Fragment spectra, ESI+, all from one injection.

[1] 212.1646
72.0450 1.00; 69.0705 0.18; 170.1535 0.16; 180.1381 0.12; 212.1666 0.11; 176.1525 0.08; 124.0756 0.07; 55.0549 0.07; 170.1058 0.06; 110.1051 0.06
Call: Ion formula C12H22NO2+; adduct and structure open. It comes off at 445 s.
Candidates for C12H21NO2 [M+H]+, with the chance of each: C=CC(=O)NC(=O)CCCCCCCC (in silico), p=16%; not listed, p=84%
Peaks: 212.1666: C12H22NO2+ (precursor); 180.1381: C11H18NO+ (loss of CH4O); 170.1535: C10H20NO+ (loss of C2H2O); 124.0756: C7H10NO+ (loss of C5H12O); 72.0450: C3H6NO+; 69.0705: C5H9+; 55.0549: C4H7+

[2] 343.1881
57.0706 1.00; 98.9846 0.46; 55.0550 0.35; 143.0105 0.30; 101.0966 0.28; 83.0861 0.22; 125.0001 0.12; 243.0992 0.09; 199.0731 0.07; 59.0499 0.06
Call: C14H32O7P+; most likely C14H31O7P as [M+H]+. No structure assigned. Likely class: Organic phosphoric acids and derivatives. It comes off at 445 s.
Candidates for C14H31O7P [M+H]+, with the chance of each: bis(2-butoxyethyl) 2-hydroxyethyl phosphate, CCCCOCCOP(=O)(OCCO)OCCOCCCC, p=30%; CCCCOCCOCCOP(=O)(O)OCCOCCCC (in silico), p=11%; not listed, p=59%
Peaks: 243.0992: C8H20O6P+; 199.0731: C6H16O5P+; 143.0105: C2H8O5P+; 125.0001: C2H6O4P+; 101.0966: C6H13O+; 98.9846: H4O4P+; 83.0861: C6H11+; 59.0499: C3H7O+; 57.0706: C4H9+; 55.0550: C4H7+

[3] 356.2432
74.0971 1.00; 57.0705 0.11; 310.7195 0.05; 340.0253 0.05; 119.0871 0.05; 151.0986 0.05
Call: Ion formula C19H34NO5+; adduct and structure open. It comes off at 432 s.
Peaks: 57.0705: C4H9+

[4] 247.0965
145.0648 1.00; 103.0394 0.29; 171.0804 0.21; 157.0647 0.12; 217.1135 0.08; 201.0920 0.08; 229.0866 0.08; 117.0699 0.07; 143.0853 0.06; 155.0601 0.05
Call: C14H15O4+; most likely C14H14O4 as [M+H]+. No structure assigned. Likely class: Naphthalenes. It comes off at 446 s.
Candidates for C14H14O4 [M+H]+, with the chance of each: 2-(2-naphthalen-2-yloxyethoxy)acetic acid, O=C(O)COCCOc1ccc2ccccc2c1, p=29%; O=C(CO)OCCOc1ccc2ccccc2c1 (in silico), p=4%; not listed, p=67%
Peaks: 229.0866: C14H13O3+ (loss of H2O); 201.0920: C13H13O2+ (loss of CH2O2); 171.0804: C12H11O+ (loss of C2H4O3); 157.0647: C11H9O+ (loss of C3H6O3); 145.0648: C10H9O+; 143.0853: C11H11+; 117.0699: C9H9+; 103.0394: C4H7O3+

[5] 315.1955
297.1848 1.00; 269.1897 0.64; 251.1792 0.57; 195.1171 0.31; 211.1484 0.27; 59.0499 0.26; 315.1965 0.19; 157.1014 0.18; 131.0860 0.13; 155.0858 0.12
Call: Ion formula C20H27O3+; adduct and structure open. Likely class: Prenol lipids. It comes off at 436 s.
Peaks: 315.1965: C20H27O3+ (precursor); 297.1848: C20H25O2+ (loss of H2O); 269.1897: C19H25O+ (loss of CH2O2); 251.1792: C19H23+ (loss of CH2O2 + H2O); 211.1484: C16H19+; 195.1171: C15H15+; 157.1014: C12H13+; 155.0858: C12H11+; 131.0860: C10H11+; 59.0499: C3H7O+

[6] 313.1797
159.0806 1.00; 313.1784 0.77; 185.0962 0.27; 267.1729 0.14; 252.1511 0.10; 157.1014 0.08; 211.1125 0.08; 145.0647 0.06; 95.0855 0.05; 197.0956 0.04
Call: Ion formula C20H25O3+; adduct and structure open. Likely class: Prenol lipids. It comes off at 444 s.
Peaks: 313.1784: C20H25O3+ (precursor); 211.1125: C15H15O+; 197.0956: C14H13O+; 185.0962: C13H13O+; 159.0806: C11H11O+; 157.1014: C12H13+; 145.0647: C10H9O+; 95.0855: C7H11+

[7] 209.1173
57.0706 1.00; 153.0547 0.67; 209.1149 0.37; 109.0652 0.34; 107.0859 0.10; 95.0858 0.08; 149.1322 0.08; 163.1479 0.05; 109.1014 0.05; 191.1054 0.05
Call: C12H17O3+; most likely C12H16O3 as [M+H]+. No structure assigned. Likely class: Benzene and substituted derivatives. It comes off at 441 s.
Peaks: 209.1149: C12H17O3+ (precursor); 153.0547: C8H9O3+ (loss of C4H8); 109.1014: C8H13+; 109.0652: C7H9O+; 107.0859: C8H11+; 95.0858: C7H11+; 57.0706: C4H9+

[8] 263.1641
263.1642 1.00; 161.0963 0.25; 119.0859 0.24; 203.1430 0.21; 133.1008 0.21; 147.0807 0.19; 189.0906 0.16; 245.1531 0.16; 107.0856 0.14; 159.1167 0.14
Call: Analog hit: Walleminone | C=C1CC(O)C(O)C(C)C(=O)CC2C1CC2(C)C | [M+H-H2O]+ | delta +27.9949 | +CO. Ion formula C16H23O3+. The link is tentative. It comes off at 437 s.
Peaks: 263.1642: C16H23O3+ (precursor); 245.1531: C16H21O2+ (loss of H2O); 203.1430: C14H19O+ (loss of C2H4O2); 189.0906: C12H13O2+ (loss of C4H10O); 161.0963: C11H13O+; 159.1167: C12H15+; 147.0807: C10H11O+; 133.1008: C10H13+; 119.0859: C9H11+; 107.0856: C8H11+

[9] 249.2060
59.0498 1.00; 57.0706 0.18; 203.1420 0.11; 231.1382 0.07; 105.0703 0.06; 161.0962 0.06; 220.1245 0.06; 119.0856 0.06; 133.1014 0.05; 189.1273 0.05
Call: C13H29O4+; most likely C13H28O4 as [M+H]+. No structure assigned. Likely class: Organooxygen compounds. It comes off at 429 s.
Peaks: 133.1014: C10H13+; 119.0856: C9H11+; 105.0703: C8H9+; 59.0498: C3H7O+; 57.0706: C4H9+

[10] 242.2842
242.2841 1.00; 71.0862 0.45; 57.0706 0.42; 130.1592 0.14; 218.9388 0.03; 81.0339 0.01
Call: Ion formula C16H36N+; adduct and structure open. Likely class: Organonitrogen compounds. It comes off at 446 s.
Peaks: 242.2841: C16H36N+ (precursor); 130.1592: C8H20N+; 71.0862: C5H11+; 57.0706: C4H9+

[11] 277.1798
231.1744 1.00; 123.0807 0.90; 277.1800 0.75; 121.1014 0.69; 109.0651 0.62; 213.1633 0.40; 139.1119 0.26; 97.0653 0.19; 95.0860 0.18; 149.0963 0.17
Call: Ion formula C17H25O3+; adduct and structure open. It comes off at 443 s.
Candidates for C17H24O3 [M+H]+, with the chance of each: 13-Keto-8(14)-Podocarpen-18-oic acid, CC1(C(=O)O)CCCC2(C)C3CCC(=O)C=C3CCC12, p=43%; not listed, p=57%
Peaks: 277.1800: C17H25O3+ (precursor); 231.1744: C16H23O+ (loss of CH2O2); 213.1633: C16H21+ (loss of CH2O2 + H2O); 149.0963: C10H13O+; 139.1119: C9H15O+; 123.0807: C8H11O+; 121.1014: C9H13+; 109.0651: C7H9O+; 97.0653: C6H9O+; 95.0860: C7H11+

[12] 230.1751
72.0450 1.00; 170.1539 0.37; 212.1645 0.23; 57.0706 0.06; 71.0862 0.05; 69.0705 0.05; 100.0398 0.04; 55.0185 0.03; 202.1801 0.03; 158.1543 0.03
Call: C12H24NO3+; most likely C12H23NO3 as [M+H]+. No structure assigned. It comes off at 443 s.
Peaks: 212.1645: C12H22NO2+ (loss of H2O); 170.1539: C10H20NO+ (loss of C2H4O2); 100.0398: C4H6NO2+; 72.0450: C3H6NO+; 71.0862: C5H11+; 69.0705: C5H9+; 57.0706: C4H9+

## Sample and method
Source given for the study: environmental samples
Instrument: Q Exactive HF
Study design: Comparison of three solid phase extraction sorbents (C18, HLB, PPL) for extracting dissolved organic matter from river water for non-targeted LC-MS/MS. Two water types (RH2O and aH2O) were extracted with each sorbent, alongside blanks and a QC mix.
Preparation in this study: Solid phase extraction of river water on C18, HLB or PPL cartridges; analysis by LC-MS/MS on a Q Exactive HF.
Material: river water dissolved organic matter
Extract: C18 solid phase extraction
Title: Optimization of Solid Phase Extraction for non-targeted LC-MS/MS analysis of river dissolved organic matter
Tags: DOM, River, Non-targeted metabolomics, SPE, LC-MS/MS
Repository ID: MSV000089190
